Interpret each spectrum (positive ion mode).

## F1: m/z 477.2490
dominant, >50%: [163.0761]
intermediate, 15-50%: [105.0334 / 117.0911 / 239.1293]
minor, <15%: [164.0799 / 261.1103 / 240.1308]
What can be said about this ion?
Composition C26H37O8+; not identified further. Likely class: Benzene and substituted derivatives. Confidence 0.99. RT 213 s.
Assigned peaks: 239.1293: C13H19O4+ | 163.0761: C10H11O2+ | 117.0911: C6H13O2+ | 105.0334: C7H5O+
Ranked candidates for C13H18O4 [2M+H]+: 30% 1-(2-hydroxypropoxy)propan-2-yl benzoate, CC(O)COCC(C)OC(=O)c1ccccc1 | 12% 3-(3-hydroxypropoxy)propyl benzoate, O=C(OCCCOCCCO)c1ccccc1 | 8% 1-(1-hydroxypropan-2-yloxy)propan-2-yl benzoate, CC(CO)OCC(C)OC(=O)c1ccccc1 | 7% 2-(2-hydroxypropoxy)propyl benzoate, CC(O)COC(C)COC(=O)c1ccccc1 | 43% other

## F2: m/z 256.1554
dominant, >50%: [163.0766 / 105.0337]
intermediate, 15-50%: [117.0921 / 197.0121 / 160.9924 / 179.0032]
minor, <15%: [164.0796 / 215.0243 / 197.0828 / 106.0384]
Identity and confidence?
Likely formula C13H18O4 ([M+NH4]+, ion C13H22NO4+). Likely class: Benzene and substituted derivatives. Confidence 1.00. RT 212 s.
Assigned peaks: 163.0766: C10H11O2+ loss of C3H11NO2 | 117.0921: C6H13O2+ | 105.0337: C7H5O+
Ranked candidates for C13H18O4 [M+NH4]+: 28% 1-(2-hydroxypropoxy)propan-2-yl benzoate, CC(O)COCC(C)OC(=O)c1ccccc1 | 9% 1-(1-hydroxypropan-2-yloxy)propan-2-yl benzoate, CC(CO)OCC(C)OC(=O)c1ccccc1 | 7% 2-(2-hydroxypropoxy)propyl benzoate, CC(O)COC(C)COC(=O)c1ccccc1 | 3% 2-(1-hydroxypropan-2-yloxy)propyl benzoate, CC(CO)OC(C)COC(=O)c1ccccc1 | 53% other

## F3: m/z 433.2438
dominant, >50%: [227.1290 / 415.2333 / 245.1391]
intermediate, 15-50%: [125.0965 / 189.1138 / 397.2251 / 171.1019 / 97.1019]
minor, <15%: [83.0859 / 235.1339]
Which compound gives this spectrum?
Best ion formula, uncertain: C21H37O9+. RT 216 s.
Assigned peaks: 415.2333: C21H35O8+ loss of H2O | 397.2251: C21H33O7+ loss of 2 H2O | 245.1391: C12H21O5+ | 235.1339: C14H19O3+ | 227.1290: C12H19O4+ | 189.1138: C9H17O4+ | 171.1019: C9H15O3+ | 125.0965: C8H13O+ | 97.1019: C7H13+ | 83.0859: C6H11+

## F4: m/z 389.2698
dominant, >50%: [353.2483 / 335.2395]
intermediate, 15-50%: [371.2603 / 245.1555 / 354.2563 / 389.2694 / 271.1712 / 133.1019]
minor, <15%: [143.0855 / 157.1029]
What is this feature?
Composition C24H37O4+; not identified further. Likely class: Steroids and steroid derivatives. Confidence 1.00. RT 217 s.
Assigned peaks: 389.2694: C24H37O4+ precursor | 371.2603: C24H35O3+ loss of H2O | 354.2563: C24H34O2+• | 353.2483: C24H33O2+ loss of 2 H2O | 335.2395: C24H31O+ loss of 3 H2O | 271.1712: C18H23O2+ | 245.1555: C16H21O2+ | 143.0855: C11H11+ | 133.1019: C10H13+

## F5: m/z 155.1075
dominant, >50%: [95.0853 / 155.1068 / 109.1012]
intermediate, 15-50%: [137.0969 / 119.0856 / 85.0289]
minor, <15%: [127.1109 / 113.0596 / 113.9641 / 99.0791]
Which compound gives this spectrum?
Composition C9H15O2+; not identified further. Confidence 1.00. RT 200 s.
Assigned peaks: 155.1068: C9H15O2+ precursor | 137.0969: C9H13O+ loss of H2O | 127.1109: C8H15O+ loss of CO | 119.0856: C9H11+ loss of 2 H2O | 113.0596: C6H9O2+ loss of C3H6 | 109.1012: C8H13+ loss of CH2O2 | 95.0853: C7H11+ loss of C2H4O2 | 85.0289: C4H5O2+ loss of C5H10

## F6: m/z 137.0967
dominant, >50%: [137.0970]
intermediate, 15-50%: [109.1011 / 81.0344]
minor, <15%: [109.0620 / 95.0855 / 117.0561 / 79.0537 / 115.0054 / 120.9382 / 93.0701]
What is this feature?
Composition C9H13O+; not identified further. Confidence 1.00. RT 224 s.
Assigned peaks: 137.0970: C9H13O+ precursor | 109.1011: C8H13+ loss of CO | 95.0855: C7H11+ loss of C2H2O | 93.0701: C7H9+ loss of C2H4O | 81.0344: C5H5O+ loss of C4H8 | 79.0537: C6H7+ loss of C3H6O
Ranked candidates for C9H12O [M+H]+: 7% 1-methyl-4,5,6,6a-tetrahydro-1H-pentalen-2-one, CC1C(=O)C=C2CCCC21 | 4% 4-ethenylcyclohexene-1-carbaldehyde, C=CC1CC=C(C=O)CC1 | 4% 3-(2-methylprop-2-enyl)cyclopent-2-en-1-one, C=C(C)CC1=CC(=O)CC1 | 85% other

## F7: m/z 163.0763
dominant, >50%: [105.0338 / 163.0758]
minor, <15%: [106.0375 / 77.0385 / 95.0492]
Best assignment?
Composition C10H11O2+; not identified further. Possibly formed in the source. Confidence 1.00. RT 206 s.
Assigned peaks: 163.0758: C10H11O2+ precursor | 105.0338: C7H5O+ loss of C3H6O | 77.0385: C6H5+ loss of C4H6O2

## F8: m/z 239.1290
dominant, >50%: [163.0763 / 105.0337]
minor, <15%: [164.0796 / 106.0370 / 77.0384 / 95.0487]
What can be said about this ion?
Likely formula C13H18O4 ([M+H]+, ion C13H19O4+). Likely class: Benzene and substituted derivatives. Confidence 1.00. RT 209 s.
Assigned peaks: 163.0763: C10H11O2+ loss of C3H8O2 | 105.0337: C7H5O+ | 77.0384: C6H5+
Ranked candidates for C13H18O4 [M+H]+: 30% 1-(2-hydroxypropoxy)propan-2-yl benzoate, CC(O)COCC(C)OC(=O)c1ccccc1 | 12% 3-(3-hydroxypropoxy)propyl benzoate, O=C(OCCCOCCCO)c1ccccc1 | 6% 2-(2-hydroxypropoxy)propyl benzoate, CC(O)COC(C)COC(=O)c1ccccc1 | 6% 1-(1-hydroxypropan-2-yloxy)propan-2-yl benzoate, CC(CO)OCC(C)OC(=O)c1ccccc1 | 3% 2-(1-hydroxypropan-2-yloxy)propyl benzoate, CC(CO)OC(C)COC(=O)c1ccccc1 | 43% other

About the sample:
Organism or sample type: Homo sapiens
Instrument: maXis
Recent antibiotic use: <1 week
Extract: ethanol extraction
Material: stool
Study: CMI - UVA Fecal Metabolomics 10.11.2018
Tags: CMI, GNPS, Fecal, Metabolomics
Accession: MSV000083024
